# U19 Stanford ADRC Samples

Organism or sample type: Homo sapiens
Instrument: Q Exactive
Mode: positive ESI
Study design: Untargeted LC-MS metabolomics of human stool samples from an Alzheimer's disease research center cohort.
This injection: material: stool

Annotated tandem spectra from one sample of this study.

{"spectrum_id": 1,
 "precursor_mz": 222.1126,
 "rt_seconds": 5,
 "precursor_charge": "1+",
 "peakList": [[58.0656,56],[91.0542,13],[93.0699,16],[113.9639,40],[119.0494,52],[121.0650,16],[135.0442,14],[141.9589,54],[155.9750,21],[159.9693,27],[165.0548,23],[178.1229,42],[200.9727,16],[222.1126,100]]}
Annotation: The ion is C12H16NO3+. (p = 1.00)

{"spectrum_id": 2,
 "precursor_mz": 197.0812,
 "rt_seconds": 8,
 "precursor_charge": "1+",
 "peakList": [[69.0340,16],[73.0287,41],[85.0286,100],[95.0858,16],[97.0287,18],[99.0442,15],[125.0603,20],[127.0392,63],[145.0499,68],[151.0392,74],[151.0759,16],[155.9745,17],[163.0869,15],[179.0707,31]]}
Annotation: C10H13O4+ fits the precursor and fragments; [M+H]+ of C10H12O4. Structure not assigned.

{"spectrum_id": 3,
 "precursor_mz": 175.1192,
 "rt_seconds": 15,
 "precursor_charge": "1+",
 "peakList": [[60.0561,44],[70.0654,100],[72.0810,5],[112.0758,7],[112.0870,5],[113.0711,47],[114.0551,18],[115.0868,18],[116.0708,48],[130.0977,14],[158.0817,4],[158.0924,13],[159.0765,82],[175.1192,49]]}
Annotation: C6H14N4O2, seen as [M+H]+; assigned to Arginine, NC(N)=NCCCC(N)C(=O)O. Likely class: Carboxylic acids and derivatives. (p = 0.92).
Candidates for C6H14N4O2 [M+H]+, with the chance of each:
- 0.92 Arginine, NC(N)=NCCCC(N)C(=O)O
- 0.08 other

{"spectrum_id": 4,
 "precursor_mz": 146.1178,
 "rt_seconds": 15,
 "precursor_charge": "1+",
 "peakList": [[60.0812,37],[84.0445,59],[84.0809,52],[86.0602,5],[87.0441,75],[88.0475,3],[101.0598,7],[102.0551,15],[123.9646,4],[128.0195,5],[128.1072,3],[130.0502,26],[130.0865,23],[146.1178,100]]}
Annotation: Peaks explained: 87.0441 C4H7O2+, 84.0445 C4H6NO+. The ion is C7H16NO2+. (p = 1.00)

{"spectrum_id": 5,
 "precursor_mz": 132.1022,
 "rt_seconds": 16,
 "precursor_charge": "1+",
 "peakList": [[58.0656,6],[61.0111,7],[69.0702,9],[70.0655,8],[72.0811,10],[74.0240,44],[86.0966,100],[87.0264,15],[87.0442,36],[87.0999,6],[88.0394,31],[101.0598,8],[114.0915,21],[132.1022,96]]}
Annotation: Peaks explained: 88.0394 C3H6NO2+, 87.0442 C4H7O2+, 86.0966 C5H12N+, 74.0240 C2H4NO2+. Ion C6H14NO2+, likely [M+H]+ of C6H13NO2; structure open. Likely class: Carboxylic acids and derivatives. (p = 0.94).
Candidates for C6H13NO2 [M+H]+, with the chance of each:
- 0.14 Leucine, CC(C)CC(N)C(=O)O
- 0.04 Isoleucine, CCC(C)C(N)C(=O)O
- 0.82 other

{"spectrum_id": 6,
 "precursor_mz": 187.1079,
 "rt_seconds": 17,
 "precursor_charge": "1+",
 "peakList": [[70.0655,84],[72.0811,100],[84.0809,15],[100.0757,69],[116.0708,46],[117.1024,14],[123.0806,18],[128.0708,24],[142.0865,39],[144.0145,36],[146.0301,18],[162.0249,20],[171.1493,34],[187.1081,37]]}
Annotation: Fragment formulas: 142.0865 C7H12NO2+, 128.0708 C6H10NO2+, 116.0708 C5H10NO2+, 100.0757 C5H10NO+, 72.0811 C4H10N+, 70.0655 C4H8N+. Ion C8H15N2O3+, likely [M+H]+ of C8H14N2O3; structure open. (p = 1.00).
Candidates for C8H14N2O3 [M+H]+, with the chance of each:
- 0.17 Alanyl-proline, CC(N)C(=O)N1CCCC1C(=O)O
- 0.83 other

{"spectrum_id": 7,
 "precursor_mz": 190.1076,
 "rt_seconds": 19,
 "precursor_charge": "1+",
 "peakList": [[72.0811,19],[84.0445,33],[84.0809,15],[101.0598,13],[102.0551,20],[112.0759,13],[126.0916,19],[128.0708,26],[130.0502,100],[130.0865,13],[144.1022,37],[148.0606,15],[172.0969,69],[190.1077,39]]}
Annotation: Assigned ions: 172.0969 C8H14NO3+, 144.1022 C7H14NO2+, 130.0502 C5H8NO3+. The ion is C8H16NO4+. Likely class: Carboxylic acids and derivatives. (p = 1.00)

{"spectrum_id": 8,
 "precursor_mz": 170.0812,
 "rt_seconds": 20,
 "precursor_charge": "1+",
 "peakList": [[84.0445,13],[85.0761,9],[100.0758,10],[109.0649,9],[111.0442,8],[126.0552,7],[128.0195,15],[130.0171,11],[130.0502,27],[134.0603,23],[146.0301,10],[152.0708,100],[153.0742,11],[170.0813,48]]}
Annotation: Ion C8H12NO3+, likely [M+H]+ of C8H11NO3; structure open. (p = 0.81).
Candidates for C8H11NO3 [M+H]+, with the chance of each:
- 0.26 pyridoxine, Cc1ncc(CO)c(CO)c1O
- 0.74 other

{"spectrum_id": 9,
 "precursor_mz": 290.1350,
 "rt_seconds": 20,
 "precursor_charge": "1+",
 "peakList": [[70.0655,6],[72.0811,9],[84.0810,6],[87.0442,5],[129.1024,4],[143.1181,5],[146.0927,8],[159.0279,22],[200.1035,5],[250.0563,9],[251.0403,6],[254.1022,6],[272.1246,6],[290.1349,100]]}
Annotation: The ion is C11H20N3O6+. This ion alone may not settle the call. (p = 0.94)

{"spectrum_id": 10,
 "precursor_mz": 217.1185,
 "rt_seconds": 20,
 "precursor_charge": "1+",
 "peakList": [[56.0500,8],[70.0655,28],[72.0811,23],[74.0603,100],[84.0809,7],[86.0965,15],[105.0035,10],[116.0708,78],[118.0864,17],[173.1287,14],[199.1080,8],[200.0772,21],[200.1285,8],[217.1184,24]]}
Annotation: [M+H]+ of C9H16N2O4. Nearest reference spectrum H-thr-pro-oh, CC(O)C(N)C(=O)N1CCCC1C(=O)O; the fit is partial, so an isomer is as likely. Class: Organic acids and derivatives / Carboxylic acids and derivatives.

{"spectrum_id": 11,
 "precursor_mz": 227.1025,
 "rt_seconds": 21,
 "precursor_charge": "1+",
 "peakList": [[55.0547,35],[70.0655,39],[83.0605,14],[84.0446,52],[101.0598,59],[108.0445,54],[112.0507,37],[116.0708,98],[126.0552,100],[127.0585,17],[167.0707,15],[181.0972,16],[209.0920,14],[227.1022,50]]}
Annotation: Ion C10H15N2O4+, likely [M+H]+ of C10H14N2O4; structure open. (p = 0.83)

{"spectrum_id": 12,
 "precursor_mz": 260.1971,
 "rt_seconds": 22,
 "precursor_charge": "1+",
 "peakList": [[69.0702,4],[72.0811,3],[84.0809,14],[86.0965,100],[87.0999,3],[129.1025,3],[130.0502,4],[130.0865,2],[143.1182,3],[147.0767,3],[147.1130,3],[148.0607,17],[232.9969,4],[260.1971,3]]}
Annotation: Ion C12H26N3O3+, likely [M+H]+ of C12H25N3O3; structure open. Likely class: Carboxylic acids and derivatives. (p = 0.99).
Candidates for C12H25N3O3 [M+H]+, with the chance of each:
- 0.17 isoleucyl-lysine, CCC(C)C(N)C(=O)NC(CCCCN)C(=O)O
- 0.10 leucyllysine, CC(C)CC(N)C(=O)NC(CCCCN)C(=O)O
- 0.04 H-Lys-Leu-OH, CC(C)CC(NC(=O)C(N)CCCCN)C(=O)O
- 0.04 Lysyl-Isoleucine, CCC(C)C(NC(=O)C(N)CCCCN)C(=O)O
- 0.65 other

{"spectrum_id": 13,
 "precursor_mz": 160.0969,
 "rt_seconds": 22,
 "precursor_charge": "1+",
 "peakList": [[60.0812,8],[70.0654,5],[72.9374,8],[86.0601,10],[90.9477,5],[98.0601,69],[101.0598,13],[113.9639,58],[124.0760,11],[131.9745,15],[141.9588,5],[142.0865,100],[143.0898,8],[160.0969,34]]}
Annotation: Peaks explained: 142.0865 C7H12NO2+, 124.0760 C7H10NO+, 101.0598 C5H9O2+, 98.0601 C5H8NO+. Ion C7H14NO3+, likely [M+H]+ of C7H13NO3; structure open. Likely class: Pyrrolidines. (p = 0.98).
Candidates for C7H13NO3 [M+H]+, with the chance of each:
- 0.17 1-(2,3-dihydroxypropyl)pyrrolidin-2-one, O=C1CCCN1CC(O)CO (in silico)
- 0.83 other

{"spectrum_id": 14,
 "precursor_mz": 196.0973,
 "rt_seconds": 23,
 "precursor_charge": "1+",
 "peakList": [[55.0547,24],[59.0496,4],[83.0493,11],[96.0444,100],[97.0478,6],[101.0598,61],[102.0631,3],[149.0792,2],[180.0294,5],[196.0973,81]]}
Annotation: The ion is C10H14NO3+. (p = 0.99).
Candidates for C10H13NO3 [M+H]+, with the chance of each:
- 0.14 5-(4-oxo-1-pyridinyl)pentanoic acid, O=C(O)CCCCn1ccc(=O)cc1
- 0.03 O=C([O-])CCCC[n+]1cccc(O)c1 (in silico)
- 0.83 other

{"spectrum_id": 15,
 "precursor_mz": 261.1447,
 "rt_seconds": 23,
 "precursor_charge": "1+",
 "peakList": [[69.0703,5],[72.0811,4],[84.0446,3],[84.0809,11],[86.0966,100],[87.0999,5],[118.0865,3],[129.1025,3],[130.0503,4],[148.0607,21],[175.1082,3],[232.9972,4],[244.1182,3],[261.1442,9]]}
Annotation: [M+H]+ of Leu-Glu (C11H20N2O5); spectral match. CC(C)CC(N)C(=O)NC(CCC(=O)O)C(=O)O Regioisomers cannot be ruled out by MS2. Belongs to Carboxylic acids and derivatives.

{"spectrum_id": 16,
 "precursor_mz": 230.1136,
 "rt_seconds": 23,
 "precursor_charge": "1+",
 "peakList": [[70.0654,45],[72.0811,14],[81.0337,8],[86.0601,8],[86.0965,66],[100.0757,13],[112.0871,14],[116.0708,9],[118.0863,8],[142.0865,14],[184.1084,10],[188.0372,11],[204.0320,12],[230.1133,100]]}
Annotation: Ion C9H16N3O4+, likely [M+H]+ of C9H15N3O4; structure open. (p = 0.96)

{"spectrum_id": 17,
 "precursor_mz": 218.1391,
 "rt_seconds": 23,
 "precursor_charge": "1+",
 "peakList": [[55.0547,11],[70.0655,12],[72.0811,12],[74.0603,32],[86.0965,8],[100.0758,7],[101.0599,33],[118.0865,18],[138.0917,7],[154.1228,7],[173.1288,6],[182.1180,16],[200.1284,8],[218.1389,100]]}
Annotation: The ion is C10H20NO4+. (p = 1.00)

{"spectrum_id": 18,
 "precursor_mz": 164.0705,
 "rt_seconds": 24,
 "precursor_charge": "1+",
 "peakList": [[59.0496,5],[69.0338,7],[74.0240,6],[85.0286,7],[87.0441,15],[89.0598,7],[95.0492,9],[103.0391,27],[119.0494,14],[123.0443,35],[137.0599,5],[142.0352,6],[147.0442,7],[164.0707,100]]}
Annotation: Main product ions: 147.0442 C9H7O2+, 123.0443 C7H7O2+, 119.0494 C8H7O+, 95.0492 C6H7O+, 87.0441 C4H7O2+, 85.0286 C4H5O2+. The ion is C9H10NO2+. (p = 1.00)

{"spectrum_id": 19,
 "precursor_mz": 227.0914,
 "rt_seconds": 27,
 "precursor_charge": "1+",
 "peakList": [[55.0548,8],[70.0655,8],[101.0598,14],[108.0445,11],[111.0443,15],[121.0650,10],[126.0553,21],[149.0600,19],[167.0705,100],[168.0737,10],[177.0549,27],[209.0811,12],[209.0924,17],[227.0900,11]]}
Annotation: Ion C11H15O5+, likely [M+H]+ of C11H14O5; structure open. (p = 0.93)

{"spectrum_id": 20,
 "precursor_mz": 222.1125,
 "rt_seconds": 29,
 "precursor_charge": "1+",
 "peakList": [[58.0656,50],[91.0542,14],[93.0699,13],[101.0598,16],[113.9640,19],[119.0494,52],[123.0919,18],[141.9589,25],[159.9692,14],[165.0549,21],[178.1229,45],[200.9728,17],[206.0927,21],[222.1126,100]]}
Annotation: The ion is C12H16NO3+. (p = 1.00)
